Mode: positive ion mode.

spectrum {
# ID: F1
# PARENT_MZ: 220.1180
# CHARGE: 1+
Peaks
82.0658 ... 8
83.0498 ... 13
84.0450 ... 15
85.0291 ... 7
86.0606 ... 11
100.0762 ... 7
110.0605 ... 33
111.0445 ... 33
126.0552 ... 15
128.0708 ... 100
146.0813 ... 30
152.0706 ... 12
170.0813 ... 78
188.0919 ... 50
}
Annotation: Ion formula C9H18NO5+; adduct and structure open. Likely class: Organooxygen compounds. Observed at 1.1 min.
Peak formulas, by exact mass: 82.0658 = C5H8N+; 83.0498 = C5H7O+; 84.0450 = C4H6NO+; 85.0291 = C4H5O2+; 86.0606 = C4H8NO+; 100.0762 = C5H10NO+; 110.0605 = C6H8NO+; 111.0445 = C6H7O2+; 126.0552 = C6H8NO2+ (loss of C3H10O3); 128.0708 = C6H10NO2+ (loss of C3H8O3); 146.0813 = C6H12NO3+ (loss of C3H6O2); 152.0706 = C8H10NO2+ (loss of CH8O3); 170.0813 = C8H12NO3+ (loss of CH6O2); 188.0919 = C8H14NO4+ (loss of CH4O)

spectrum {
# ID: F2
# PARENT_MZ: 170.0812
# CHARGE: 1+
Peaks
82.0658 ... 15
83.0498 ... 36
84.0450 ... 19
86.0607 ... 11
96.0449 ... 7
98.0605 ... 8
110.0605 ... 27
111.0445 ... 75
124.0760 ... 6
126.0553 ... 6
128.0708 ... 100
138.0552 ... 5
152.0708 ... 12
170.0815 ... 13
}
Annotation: Ion formula C8H12NO3+; adduct and structure open. May be an in-source fragment. Observed at 1.5 min.
Peak formulas, by exact mass: 82.0658 = C5H8N+ (loss of C3H4O3); 83.0498 = C5H7O+ (loss of C3H5NO2); 84.0450 = C4H6NO+ (loss of C4H6O2); 86.0607 = C4H8NO+ (loss of C4H4O2); 96.0449 = C5H6NO+ (loss of C3H6O2); 98.0605 = C5H8NO+ (loss of C3H4O2); 110.0605 = C6H8NO+ (loss of C2H4O2); 111.0445 = C6H7O2+ (loss of C2H5NO); 124.0760 = C7H10NO+ (loss of CH2O2); 126.0553 = C6H8NO2+ (loss of C2H4O); 128.0708 = C6H10NO2+ (loss of C2H2O); 138.0552 = C7H8NO2+ (loss of CH4O); 152.0708 = C8H10NO2+ (loss of H2O); 170.0815 = C8H12NO3+ (precursor)

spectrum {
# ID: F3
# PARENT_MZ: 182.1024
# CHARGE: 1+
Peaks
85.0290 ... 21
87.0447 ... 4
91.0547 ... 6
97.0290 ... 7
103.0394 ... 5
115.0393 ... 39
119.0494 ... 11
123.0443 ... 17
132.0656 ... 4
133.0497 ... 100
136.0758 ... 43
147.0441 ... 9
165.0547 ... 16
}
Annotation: Likely formula C6H12O5 ([M+NH4]+, ion C6H16NO5+). Likely class: Organooxygen compounds. Observed at 0.9 min.
Chance of each structure for C6H12O5 [M+NH4]+: Methyl alpha-arabinofuranoside, COC1OC(CO)C(O)C1O, p=23%; COC1OCC(O)C(O)C1O, p=21%; 2-(hydroxymethyl)-2-methoxyoxolane-3,4-diol, COC1(CO)OCC(O)C1O, p=3%; 4-(hydroxymethyl)-2-methoxyoxolane-3,4-diol, COC1OCC(O)(CO)C1O (in silico), p=3%; something else, p=50%
Peak formulas, by exact mass: 85.0290 = C4H5O2+ (loss of C2H11NO3); 87.0447 = C4H7O2+ (loss of C2H9NO3); 97.0290 = C5H5O2+ (loss of CH11NO3); 103.0394 = C4H7O3+ (loss of C2H9NO2); 115.0393 = C5H7O3+ (loss of CH9NO2); 133.0497 = C5H9O4+ (loss of CH7NO)

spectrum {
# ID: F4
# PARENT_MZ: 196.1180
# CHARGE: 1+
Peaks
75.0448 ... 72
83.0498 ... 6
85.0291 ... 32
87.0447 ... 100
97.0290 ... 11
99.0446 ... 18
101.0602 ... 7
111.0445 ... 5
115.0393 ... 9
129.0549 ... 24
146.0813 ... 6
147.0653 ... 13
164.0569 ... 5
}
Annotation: Ion formula C7H18NO5+; adduct and structure open. Observed at 0.9 min.
Peak formulas, by exact mass: 75.0448 = C3H7O2+; 83.0498 = C5H7O+; 85.0291 = C4H5O2+; 87.0447 = C4H7O2+; 97.0290 = C5H5O2+ (loss of C2H13NO3); 99.0446 = C5H7O2+ (loss of C2H11NO3); 101.0602 = C5H9O2+ (loss of C2H9NO3); 111.0445 = C6H7O2+ (loss of CH11NO3); 115.0393 = C5H7O3+ (loss of C2H11NO2); 129.0549 = C6H9O3+ (loss of CH9NO2); 147.0653 = C6H11O4+ (loss of CH7NO)

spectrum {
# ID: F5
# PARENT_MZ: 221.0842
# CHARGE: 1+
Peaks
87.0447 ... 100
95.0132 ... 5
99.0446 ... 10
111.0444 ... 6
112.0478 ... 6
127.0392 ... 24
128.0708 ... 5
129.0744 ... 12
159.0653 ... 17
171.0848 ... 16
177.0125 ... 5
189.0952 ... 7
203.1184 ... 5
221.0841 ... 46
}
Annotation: Ion formula C9H17O4S+; adduct and structure open. Observed at 1.1 min.
Peak formulas, by exact mass: 87.0447 = C4H7O2+; 95.0132 = C5H3O2+; 99.0446 = C5H7O2+; 111.0444 = C6H7O2+; 127.0392 = C6H7O3+ (loss of C3H10OS); 129.0744 = C7H13S+ (loss of C2H4O4); 159.0653 = C7H11O4+ (loss of C2H6S); 221.0841 = C9H17O4S+ (precursor)

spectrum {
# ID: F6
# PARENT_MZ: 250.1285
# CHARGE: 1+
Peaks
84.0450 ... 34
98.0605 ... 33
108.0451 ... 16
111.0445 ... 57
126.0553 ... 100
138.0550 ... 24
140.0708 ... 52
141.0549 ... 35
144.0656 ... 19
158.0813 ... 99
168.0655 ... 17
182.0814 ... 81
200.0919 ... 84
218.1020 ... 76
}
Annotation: Likely formula C10H19NO6 ([M+H]+, ion C10H20NO6+). Observed at 1.5 min.
Peak formulas, by exact mass: 84.0450 = C4H6NO+; 98.0605 = C5H8NO+; 108.0451 = C6H6NO+; 111.0445 = C6H7O2+; 126.0553 = C6H8NO2+; 138.0550 = C7H8NO2+; 140.0708 = C7H10NO2+; 141.0549 = C7H9O3+; 144.0656 = C6H10NO3+; 158.0813 = C7H12NO3+ (loss of C3H8O3); 168.0655 = C8H10NO3+ (loss of C2H10O3); 182.0814 = C9H12NO3+ (loss of CH8O3); 200.0919 = C9H14NO4+ (loss of CH6O2)

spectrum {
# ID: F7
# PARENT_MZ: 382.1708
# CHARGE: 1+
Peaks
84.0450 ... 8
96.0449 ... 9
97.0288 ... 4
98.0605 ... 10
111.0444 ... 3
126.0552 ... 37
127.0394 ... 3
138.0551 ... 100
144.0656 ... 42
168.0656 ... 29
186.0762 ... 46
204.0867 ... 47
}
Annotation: Likely formula C15H27NO10 ([M+H]+, ion C15H28NO10+). Likely class: Organooxygen compounds. Observed at 1.1 min.
Peak formulas, by exact mass: 84.0450 = C4H6NO+; 96.0449 = C5H6NO+; 98.0605 = C5H8NO+; 126.0552 = C6H8NO2+; 138.0551 = C7H8NO2+; 144.0656 = C6H10NO3+; 168.0656 = C8H10NO3+; 186.0762 = C8H12NO4+; 204.0867 = C8H14NO5+

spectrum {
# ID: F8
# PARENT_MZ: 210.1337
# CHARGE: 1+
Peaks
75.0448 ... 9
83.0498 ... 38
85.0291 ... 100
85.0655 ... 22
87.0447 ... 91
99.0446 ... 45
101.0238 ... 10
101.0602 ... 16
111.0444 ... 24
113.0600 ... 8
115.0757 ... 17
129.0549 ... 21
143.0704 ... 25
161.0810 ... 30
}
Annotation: Ion formula C8H20NO5+; adduct and structure open. Likely class: Organooxygen compounds. Observed at 1.1 min.
Peak formulas, by exact mass: 75.0448 = C3H7O2+; 83.0498 = C5H7O+; 85.0291 = C4H5O2+; 85.0655 = C5H9O+; 87.0447 = C4H7O2+; 99.0446 = C5H7O2+; 101.0238 = C4H5O3+; 101.0602 = C5H9O2+; 111.0444 = C6H7O2+ (loss of C2H13NO3); 113.0600 = C6H9O2+ (loss of C2H11NO3); 115.0757 = C6H11O2+ (loss of C2H9NO3); 129.0549 = C6H9O3+ (loss of C2H11NO2); 143.0704 = C7H11O3+ (loss of CH9NO2); 161.0810 = C7H13O4+ (loss of CH7NO)

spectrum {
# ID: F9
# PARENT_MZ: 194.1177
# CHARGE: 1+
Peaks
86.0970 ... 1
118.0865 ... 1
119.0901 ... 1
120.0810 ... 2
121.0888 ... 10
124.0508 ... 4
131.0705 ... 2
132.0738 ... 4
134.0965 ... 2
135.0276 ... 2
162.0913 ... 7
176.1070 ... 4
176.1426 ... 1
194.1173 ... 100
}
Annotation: Ion formula C11H16NO2+; adduct and structure open. Observed at 0.6 min.
Peak formulas, by exact mass: 86.0970 = C5H12N+; 118.0865 = C5H12NO2+ (loss of C6H4); 120.0810 = C8H10N+ (loss of C3H6O2); 121.0888 = C8H11N+•; 134.0965 = C9H12N+ (loss of C2H4O2); 162.0913 = C10H12NO+ (loss of CH4O); 176.1070 = C11H14NO+ (loss of H2O); 194.1173 = C11H16NO2+ (precursor)

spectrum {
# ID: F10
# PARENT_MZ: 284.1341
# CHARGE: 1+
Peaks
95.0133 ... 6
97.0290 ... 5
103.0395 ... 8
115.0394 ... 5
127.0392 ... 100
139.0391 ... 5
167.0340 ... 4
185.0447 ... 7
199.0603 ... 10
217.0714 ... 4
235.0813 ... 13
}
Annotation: Likely formula C10H18O8 ([M+NH4]+, ion C10H22NO8+). Likely class: Organooxygen compounds. Observed at 1.4 min.
Chance of each structure for C10H18O8 [M+NH4]+: COC(=O)C1(OC)CC(O)C(O)C(C(O)CO)O1 (in silico), p=16%; COC1(C(=O)O)CC(O)CC(C(O)C(O)CO)O1, p=4%; something else, p=80%
Peak formulas, by exact mass: 95.0133 = C5H3O2+; 97.0290 = C5H5O2+; 103.0395 = C4H7O3+; 115.0394 = C5H7O3+; 127.0392 = C6H7O3+; 139.0391 = C7H7O3+; 185.0447 = C8H9O5+ (loss of C2H13NO3); 199.0603 = C9H11O5+ (loss of CH11NO3); 235.0813 = C9H15O7+ (loss of CH7NO)

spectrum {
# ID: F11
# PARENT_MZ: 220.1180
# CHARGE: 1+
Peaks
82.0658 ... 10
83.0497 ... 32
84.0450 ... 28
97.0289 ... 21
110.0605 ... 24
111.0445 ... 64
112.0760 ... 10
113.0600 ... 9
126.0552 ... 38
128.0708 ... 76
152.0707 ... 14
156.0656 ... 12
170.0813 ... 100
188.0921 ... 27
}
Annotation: Likely formula C9H17NO5 ([M+H]+, ion C9H18NO5+). Observed at 1.6 min.
Peak formulas, by exact mass: 82.0658 = C5H8N+; 83.0497 = C5H7O+; 84.0450 = C4H6NO+; 97.0289 = C5H5O2+; 110.0605 = C6H8NO+; 111.0445 = C6H7O2+; 112.0760 = C6H10NO+; 113.0600 = C6H9O2+; 126.0552 = C6H8NO2+ (loss of C3H10O3); 128.0708 = C6H10NO2+ (loss of C3H8O3); 152.0707 = C8H10NO2+ (loss of CH8O3); 156.0656 = C7H10NO3+ (loss of C2H8O2); 170.0813 = C8H12NO3+ (loss of CH6O2); 188.0921 = C8H14NO4+ (loss of CH4O)

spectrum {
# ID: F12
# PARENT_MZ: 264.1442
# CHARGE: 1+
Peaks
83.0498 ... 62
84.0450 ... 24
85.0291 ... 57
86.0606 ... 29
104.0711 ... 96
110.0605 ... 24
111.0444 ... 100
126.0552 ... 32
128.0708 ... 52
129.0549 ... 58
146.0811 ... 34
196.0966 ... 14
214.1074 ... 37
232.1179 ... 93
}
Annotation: Likely formula C11H21NO6 ([M+H]+, ion C11H22NO6+). Likely class: Organooxygen compounds. Observed at 1.1 min.
Peak formulas, by exact mass: 83.0498 = C5H7O+; 84.0450 = C4H6NO+; 85.0291 = C4H5O2+; 86.0606 = C4H8NO+; 104.0711 = C4H10NO2+; 110.0605 = C6H8NO+; 111.0444 = C6H7O2+; 126.0552 = C6H8NO2+; 128.0708 = C6H10NO2+; 129.0549 = C6H9O3+; 146.0811 = C6H12NO3+; 196.0966 = C10H14NO3+ (loss of CH8O3); 214.1074 = C10H16NO4+ (loss of CH6O2); 232.1179 = C10H18NO5+ (loss of CH4O)

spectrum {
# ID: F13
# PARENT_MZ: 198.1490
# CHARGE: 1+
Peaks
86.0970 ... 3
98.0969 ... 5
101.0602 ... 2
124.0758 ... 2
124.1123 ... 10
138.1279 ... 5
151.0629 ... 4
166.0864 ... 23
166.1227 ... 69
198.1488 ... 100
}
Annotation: Ion formula C11H20NO2+; adduct and structure open. Observed at 0.7 min.
Peak formulas, by exact mass: 98.0969 = C6H12N+; 124.1123 = C8H14N+ (loss of C3H6O2); 138.1279 = C9H16N+ (loss of C2H4O2); 166.1227 = C10H16NO+ (loss of CH4O); 198.1488 = C11H20NO2+ (precursor)

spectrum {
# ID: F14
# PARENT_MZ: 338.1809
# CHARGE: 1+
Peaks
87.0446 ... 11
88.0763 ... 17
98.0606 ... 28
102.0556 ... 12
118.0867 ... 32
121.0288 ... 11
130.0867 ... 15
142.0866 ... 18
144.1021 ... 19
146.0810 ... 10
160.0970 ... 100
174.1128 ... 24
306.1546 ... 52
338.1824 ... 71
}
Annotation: Likely formula C14H27NO8 ([M+H]+, ion C14H28NO8+). Likely class: Organooxygen compounds. Observed at 1.1 min.
Peak formulas, by exact mass: 87.0446 = C4H7O2+; 88.0763 = C4H10NO+; 98.0606 = C5H8NO+; 102.0556 = C4H8NO2+; 118.0867 = C5H12NO2+; 121.0288 = C7H5O2+; 130.0867 = C6H12NO2+; 142.0866 = C7H12NO2+; 144.1021 = C7H14NO2+; 146.0810 = C6H12NO3+; 160.0970 = C7H14NO3+; 174.1128 = C8H16NO3+; 338.1824 = C14H28NO8+ (precursor)

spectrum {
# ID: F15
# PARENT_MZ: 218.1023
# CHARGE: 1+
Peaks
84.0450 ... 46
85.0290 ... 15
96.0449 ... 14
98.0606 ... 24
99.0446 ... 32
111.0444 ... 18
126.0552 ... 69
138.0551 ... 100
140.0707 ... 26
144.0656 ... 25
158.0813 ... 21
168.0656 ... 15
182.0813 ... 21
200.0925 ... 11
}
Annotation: Ion formula C9H16NO5+; adduct and structure open. May be an in-source fragment. Observed at 1.0 min.
Peak formulas, by exact mass: 84.0450 = C4H6NO+; 85.0290 = C4H5O2+; 96.0449 = C5H6NO+; 98.0606 = C5H8NO+; 99.0446 = C5H7O2+; 111.0444 = C6H7O2+; 126.0552 = C6H8NO2+ (loss of C3H8O3); 138.0551 = C7H8NO2+ (loss of C2H8O3); 140.0707 = C7H10NO2+ (loss of C2H6O3); 144.0656 = C6H10NO3+ (loss of C3H6O2); 158.0813 = C7H12NO3+ (loss of C2H4O2); 168.0656 = C8H10NO3+ (loss of CH6O2); 182.0813 = C9H12NO3+ (loss of 2 H2O); 200.0925 = C9H14NO4+ (loss of H2O)

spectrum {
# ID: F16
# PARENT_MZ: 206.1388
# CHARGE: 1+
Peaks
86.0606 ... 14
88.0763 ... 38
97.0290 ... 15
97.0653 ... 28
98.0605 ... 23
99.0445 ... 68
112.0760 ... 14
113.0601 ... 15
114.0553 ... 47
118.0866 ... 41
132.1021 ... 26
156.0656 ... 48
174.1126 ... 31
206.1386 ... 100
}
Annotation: Ion formula C9H20NO4+; adduct and structure open. Observed at 1.1 min.
Peak formulas, by exact mass: 86.0606 = C4H8NO+; 88.0763 = C4H10NO+; 97.0290 = C5H5O2+; 97.0653 = C6H9O+; 98.0605 = C5H8NO+; 99.0445 = C5H7O2+; 112.0760 = C6H10NO+ (loss of C3H10O3); 113.0601 = C6H9O2+ (loss of C3H11NO2); 118.0866 = C5H12NO2+ (loss of C4H8O2); 132.1021 = C6H14NO2+ (loss of C3H6O2); 174.1126 = C8H16NO3+ (loss of CH4O); 206.1386 = C9H20NO4+ (precursor)

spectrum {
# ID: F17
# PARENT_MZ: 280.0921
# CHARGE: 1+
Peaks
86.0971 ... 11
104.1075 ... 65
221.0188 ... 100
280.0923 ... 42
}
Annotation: Best structure, with high confidence: Glycero-3-phosphocholine, C[N+](C)(C)CCOP(=O)([O-])OCC(O)CO (C8H20NO6P, [M+Na]+). Observed at 0.6 min.
Chance of each structure for C8H20NO6P [M+Na]+: Glycero-3-phosphocholine, C[N+](C)(C)CCOP(=O)([O-])OCC(O)CO, p=98%; something else, p=2%
Peak formulas, by exact mass: 86.0971 = C5H12N+; 104.1075 = C5H14NO+ choline; 221.0188 = C5H11NaO6P+ (loss of C3H9N); 280.0923 = C8H20NNaO6P+ (precursor)

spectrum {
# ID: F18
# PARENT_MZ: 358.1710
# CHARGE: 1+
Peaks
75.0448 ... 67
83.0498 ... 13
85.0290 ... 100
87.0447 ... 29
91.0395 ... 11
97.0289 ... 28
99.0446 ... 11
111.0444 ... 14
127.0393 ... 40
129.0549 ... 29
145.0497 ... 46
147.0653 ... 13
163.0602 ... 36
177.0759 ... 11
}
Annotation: Likely formula C13H24O10 ([M+NH4]+, ion C13H28NO10+). Likely class: Organooxygen compounds. Observed at 0.9 min.
Peak formulas, by exact mass: 75.0448 = C3H7O2+; 83.0498 = C5H7O+; 85.0290 = C4H5O2+; 87.0447 = C4H7O2+; 91.0395 = C3H7O3+; 97.0289 = C5H5O2+; 99.0446 = C5H7O2+; 111.0444 = C6H7O2+; 127.0393 = C6H7O3+; 129.0549 = C6H9O3+; 145.0497 = C6H9O4+; 147.0653 = C6H11O4+; 163.0602 = C6H11O5+; 177.0759 = C7H13O5+

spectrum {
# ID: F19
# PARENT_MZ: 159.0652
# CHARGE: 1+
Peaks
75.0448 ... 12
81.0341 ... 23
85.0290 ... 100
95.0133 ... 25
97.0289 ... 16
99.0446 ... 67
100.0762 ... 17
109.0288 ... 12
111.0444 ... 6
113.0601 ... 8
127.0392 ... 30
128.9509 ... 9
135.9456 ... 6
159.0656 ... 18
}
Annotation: Ion formula C7H11O4+; adduct and structure open. May be an in-source fragment. Observed at 1.0 min.
Peak formulas, by exact mass: 75.0448 = C3H7O2+ (loss of C4H4O2); 81.0341 = C5H5O+ (loss of C2H6O3); 85.0290 = C4H5O2+ (loss of C3H6O2); 95.0133 = C5H3O2+ (loss of C2H8O2); 97.0289 = C5H5O2+ (loss of C2H6O2); 99.0446 = C5H7O2+ (loss of C2H4O2); 109.0288 = C6H5O2+ (loss of CH6O2); 111.0444 = C6H7O2+ (loss of CH4O2); 113.0601 = C6H9O2+ (loss of CH2O2); 127.0392 = C6H7O3+ (loss of CH4O); 159.0656 = C7H11O4+ (precursor)

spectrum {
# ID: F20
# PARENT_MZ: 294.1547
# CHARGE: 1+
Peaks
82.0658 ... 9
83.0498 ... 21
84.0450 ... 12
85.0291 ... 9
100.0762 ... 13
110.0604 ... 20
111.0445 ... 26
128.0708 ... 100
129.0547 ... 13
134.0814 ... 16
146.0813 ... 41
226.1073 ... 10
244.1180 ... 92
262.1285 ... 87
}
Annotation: Likely formula C12H23NO7 ([M+H]+, ion C12H24NO7+). Likely class: Organooxygen compounds. Observed at 1.0 min.
Peak formulas, by exact mass: 82.0658 = C5H8N+; 83.0498 = C5H7O+; 84.0450 = C4H6NO+; 85.0291 = C4H5O2+; 100.0762 = C5H10NO+; 110.0604 = C6H8NO+; 111.0445 = C6H7O2+; 128.0708 = C6H10NO2+; 129.0547 = C6H9O3+; 134.0814 = C5H12NO3+; 146.0813 = C6H12NO3+; 226.1073 = C11H16NO4+ (loss of CH8O3); 244.1180 = C11H18NO5+ (loss of CH6O2); 262.1285 = C11H20NO6+ (loss of CH4O)

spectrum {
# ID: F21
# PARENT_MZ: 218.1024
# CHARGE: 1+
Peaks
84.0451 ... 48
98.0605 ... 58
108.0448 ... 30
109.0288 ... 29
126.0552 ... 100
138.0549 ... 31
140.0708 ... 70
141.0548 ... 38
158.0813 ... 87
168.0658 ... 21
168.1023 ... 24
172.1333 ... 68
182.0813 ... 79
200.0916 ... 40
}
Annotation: Ion formula C9H16NO5+; adduct and structure open. Observed at 1.7 min.
Peak formulas, by exact mass: 84.0451 = C4H6NO+; 98.0605 = C5H8NO+; 108.0448 = C6H6NO+; 109.0288 = C6H5O2+; 126.0552 = C6H8NO2+ (loss of C3H8O3); 138.0549 = C7H8NO2+ (loss of C2H8O3); 140.0708 = C7H10NO2+ (loss of C2H6O3); 141.0548 = C7H9O3+ (loss of C2H7NO2); 158.0813 = C7H12NO3+ (loss of C2H4O2); 168.0658 = C8H10NO3+ (loss of CH6O2); 182.0813 = C9H12NO3+ (loss of 2 H2O); 200.0916 = C9H14NO4+ (loss of H2O)

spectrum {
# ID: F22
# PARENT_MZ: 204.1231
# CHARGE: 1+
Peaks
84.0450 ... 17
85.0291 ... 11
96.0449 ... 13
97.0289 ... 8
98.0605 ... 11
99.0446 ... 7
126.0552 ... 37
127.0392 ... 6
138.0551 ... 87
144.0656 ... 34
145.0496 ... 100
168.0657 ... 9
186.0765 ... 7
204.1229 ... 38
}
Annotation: Ion formula C9H18NO4+; adduct and structure open. Observed at 0.8 min.
Chance of each structure for C9H19NO5 [M+H-H2O]+: 3,4,5,6-tetrahydroxy-2-(propan-2-ylamino)hexanal, CC(C)NC(C=O)C(O)C(O)C(O)CO, p=6%; 6-(hydroxymethyl)-3-(propan-2-ylamino)oxane-2,4,5-triol, CC(C)NC1C(O)OC(CO)C(O)C1O, p=6%; something else, p=88%
Peak formulas, by exact mass: 84.0450 = C4H6NO+; 85.0291 = C4H5O2+; 96.0449 = C5H6NO+; 97.0289 = C5H5O2+; 98.0605 = C5H8NO+; 99.0446 = C5H7O2+; 126.0552 = C6H8NO2+ (loss of C3H10O2); 127.0392 = C6H7O3+ (loss of C3H11NO); 138.0551 = C7H8NO2+ (loss of C2H10O2); 144.0656 = C6H10NO3+ (loss of C3H8O); 145.0496 = C6H9O4+ (loss of C3H9N); 204.1229 = C9H18NO4+ (precursor)

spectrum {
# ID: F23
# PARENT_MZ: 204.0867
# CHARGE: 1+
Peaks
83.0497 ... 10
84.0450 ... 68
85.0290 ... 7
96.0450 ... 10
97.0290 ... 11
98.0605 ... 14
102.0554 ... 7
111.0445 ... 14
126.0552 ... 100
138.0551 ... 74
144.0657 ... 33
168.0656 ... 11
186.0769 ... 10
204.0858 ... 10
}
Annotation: Ion formula C8H14NO5+; adduct and structure open. Observed at 0.9 min.
Peak formulas, by exact mass: 83.0497 = C5H7O+; 84.0450 = C4H6NO+; 85.0290 = C4H5O2+; 96.0450 = C5H6NO+; 97.0290 = C5H5O2+; 98.0605 = C5H8NO+; 102.0554 = C4H8NO2+; 111.0445 = C6H7O2+ (loss of C2H7NO3); 126.0552 = C6H8NO2+ (loss of C2H6O3); 138.0551 = C7H8NO2+ (loss of CH6O3); 144.0657 = C6H10NO3+ (loss of C2H4O2); 168.0656 = C8H10NO3+ (loss of 2 H2O); 186.0769 = C8H12NO4+ (loss of H2O); 204.0858 = C8H14NO5+ (precursor)

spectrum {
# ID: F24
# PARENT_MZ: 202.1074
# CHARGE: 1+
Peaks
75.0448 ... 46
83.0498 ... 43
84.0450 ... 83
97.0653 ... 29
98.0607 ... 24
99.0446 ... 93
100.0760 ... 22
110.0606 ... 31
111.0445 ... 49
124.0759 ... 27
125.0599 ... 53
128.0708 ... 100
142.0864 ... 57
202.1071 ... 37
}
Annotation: Ion formula C9H16NO4+; adduct and structure open. Observed at 1.2 min.
Peak formulas, by exact mass: 75.0448 = C3H7O2+; 83.0498 = C5H7O+; 84.0450 = C4H6NO+; 97.0653 = C6H9O+; 98.0607 = C5H8NO+; 99.0446 = C5H7O2+; 100.0760 = C5H10NO+; 110.0606 = C6H8NO+ (loss of C3H8O3); 111.0445 = C6H7O2+ (loss of C3H9NO2); 124.0759 = C7H10NO+ (loss of C2H6O3); 125.0599 = C7H9O2+ (loss of C2H7NO2); 128.0708 = C6H10NO2+ (loss of C3H6O2); 142.0864 = C7H12NO2+ (loss of C2H4O2); 202.1071 = C9H16NO4+ (precursor)

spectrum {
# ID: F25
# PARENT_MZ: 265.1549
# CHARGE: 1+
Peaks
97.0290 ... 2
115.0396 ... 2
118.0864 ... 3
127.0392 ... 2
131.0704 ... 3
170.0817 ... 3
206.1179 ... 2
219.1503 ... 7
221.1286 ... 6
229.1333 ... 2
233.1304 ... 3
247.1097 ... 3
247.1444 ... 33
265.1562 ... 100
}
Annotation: Ion formula C14H21N2O3+; adduct and structure open. Observed at 0.7 min.
Peak formulas, by exact mass: 97.0290 = C5H5O2+; 115.0396 = C5H7O3+; 118.0864 = C5H12NO2+; 127.0392 = C6H7O3+; 131.0704 = C6H11O3+; 170.0817 = C8H12NO3+ (loss of C6H9N); 206.1179 = C12H16NO2+ (loss of C2H5NO); 219.1503 = C13H19N2O+ (loss of CH2O2); 221.1286 = C12H17N2O2+ (loss of C2H4O); 247.1444 = C14H19N2O2+ (loss of H2O); 265.1562 = C14H21N2O3+ (precursor)

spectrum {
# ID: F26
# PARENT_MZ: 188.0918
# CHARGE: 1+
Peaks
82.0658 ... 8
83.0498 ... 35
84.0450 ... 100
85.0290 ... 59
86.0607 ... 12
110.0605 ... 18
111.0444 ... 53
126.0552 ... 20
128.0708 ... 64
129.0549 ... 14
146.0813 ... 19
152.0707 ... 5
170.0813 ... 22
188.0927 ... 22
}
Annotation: Ion formula C8H14NO4+; adduct and structure open. May be an in-source fragment. Observed at 1.0 min.
Peak formulas, by exact mass: 82.0658 = C5H8N+; 83.0498 = C5H7O+; 84.0450 = C4H6NO+; 85.0290 = C4H5O2+; 86.0607 = C4H8NO+; 110.0605 = C6H8NO+ (loss of C2H6O3); 111.0444 = C6H7O2+ (loss of C2H7NO2); 126.0552 = C6H8NO2+ (loss of C2H6O2); 128.0708 = C6H10NO2+ (loss of C2H4O2); 129.0549 = C6H9O3+ (loss of C2H5NO); 146.0813 = C6H12NO3+ (loss of C2H2O); 152.0707 = C8H10NO2+ (loss of 2 H2O); 170.0813 = C8H12NO3+ (loss of H2O); 188.0927 = C8H14NO4+ (precursor)

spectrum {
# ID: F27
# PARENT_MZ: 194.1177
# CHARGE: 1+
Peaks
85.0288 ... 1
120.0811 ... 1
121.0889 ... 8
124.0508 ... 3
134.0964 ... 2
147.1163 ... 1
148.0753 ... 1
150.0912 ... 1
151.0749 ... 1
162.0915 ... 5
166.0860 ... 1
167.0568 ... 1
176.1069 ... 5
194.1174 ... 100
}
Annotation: Ion formula C11H16NO2+; adduct and structure open. Observed at 1.1 min.
Peak formulas, by exact mass: 85.0288 = C4H5O2+; 120.0811 = C8H10N+ (loss of C3H6O2); 121.0889 = C8H11N+•; 134.0964 = C9H12N+ (loss of C2H4O2); 148.0753 = C9H10NO+ (loss of C2H6O); 150.0912 = C9H12NO+ (loss of C2H4O); 162.0915 = C10H12NO+ (loss of CH4O); 166.0860 = C9H12NO2+ (loss of C2H4); 176.1069 = C11H14NO+ (loss of H2O); 194.1174 = C11H16NO2+ (precursor)

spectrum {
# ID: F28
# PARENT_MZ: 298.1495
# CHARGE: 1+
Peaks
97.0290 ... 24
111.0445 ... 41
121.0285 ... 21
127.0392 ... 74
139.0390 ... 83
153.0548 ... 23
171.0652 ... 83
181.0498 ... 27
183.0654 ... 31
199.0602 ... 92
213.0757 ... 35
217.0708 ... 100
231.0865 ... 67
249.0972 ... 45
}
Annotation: Likely formula C11H20O8 ([M+NH4]+, ion C11H24NO8+). Observed at 1.7 min.
Peak formulas, by exact mass: 97.0290 = C5H5O2+; 111.0445 = C6H7O2+; 121.0285 = C7H5O2+; 127.0392 = C6H7O3+; 139.0390 = C7H7O3+; 153.0548 = C8H9O3+; 171.0652 = C8H11O4+; 181.0498 = C9H9O4+; 183.0654 = C9H11O4+; 199.0602 = C9H11O5+ (loss of C2H13NO3); 213.0757 = C10H13O5+ (loss of CH11NO3); 217.0708 = C9H13O6+ (loss of C2H11NO2); 231.0865 = C10H15O6+ (loss of CH9NO2); 249.0972 = C10H17O7+ (loss of CH7NO)

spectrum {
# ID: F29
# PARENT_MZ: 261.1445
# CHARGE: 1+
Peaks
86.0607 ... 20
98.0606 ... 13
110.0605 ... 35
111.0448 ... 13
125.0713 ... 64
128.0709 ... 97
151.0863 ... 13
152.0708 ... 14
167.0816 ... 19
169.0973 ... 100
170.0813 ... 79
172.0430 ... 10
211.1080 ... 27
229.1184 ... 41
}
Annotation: Likely formula C11H20N2O5 ([M+H]+, ion C11H21N2O5+). Observed at 1.2 min.
Peak formulas, by exact mass: 86.0607 = C4H8NO+; 98.0606 = C5H8NO+; 110.0605 = C6H8NO+; 111.0448 = C6H7O2+; 125.0713 = C6H9N2O+; 128.0709 = C6H10NO2+; 151.0863 = C8H11N2O+; 152.0708 = C8H10NO2+; 167.0816 = C8H11N2O2+ (loss of C3H10O3); 169.0973 = C8H13N2O2+ (loss of C3H8O3); 170.0813 = C8H12NO3+ (loss of C3H9NO2); 211.1080 = C10H15N2O3+ (loss of CH6O2); 229.1184 = C10H17N2O4+ (loss of CH4O)

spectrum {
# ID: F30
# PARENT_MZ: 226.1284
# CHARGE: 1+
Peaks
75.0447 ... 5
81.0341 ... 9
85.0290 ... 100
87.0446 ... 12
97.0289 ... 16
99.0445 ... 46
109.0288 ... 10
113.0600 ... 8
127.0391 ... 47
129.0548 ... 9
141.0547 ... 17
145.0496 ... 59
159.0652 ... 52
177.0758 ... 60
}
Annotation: Likely formula C8H16O6 ([M+NH4]+, ion C8H20NO6+). Likely class: Organooxygen compounds. Observed at 1.0 min.
Peak formulas, by exact mass: 75.0447 = C3H7O2+; 81.0341 = C5H5O+; 85.0290 = C4H5O2+; 87.0446 = C4H7O2+; 97.0289 = C5H5O2+; 99.0445 = C5H7O2+; 109.0288 = C6H5O2+; 113.0600 = C6H9O2+; 127.0391 = C6H7O3+ (loss of C2H13NO3); 129.0548 = C6H9O3+ (loss of C2H11NO3); 141.0547 = C7H9O3+ (loss of CH11NO3); 145.0496 = C6H9O4+ (loss of C2H11NO2); 159.0652 = C7H11O4+ (loss of CH9NO2); 177.0758 = C7H13O5+ (loss of CH7NO)

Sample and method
Source given for the study: environmental samples
Instrument: Q Exactive
Run details: setting: California Current Ecosystem, open ocean; material: seawater dissolved organic matter; extract: solid-phase extraction, PPL cartridge
Study: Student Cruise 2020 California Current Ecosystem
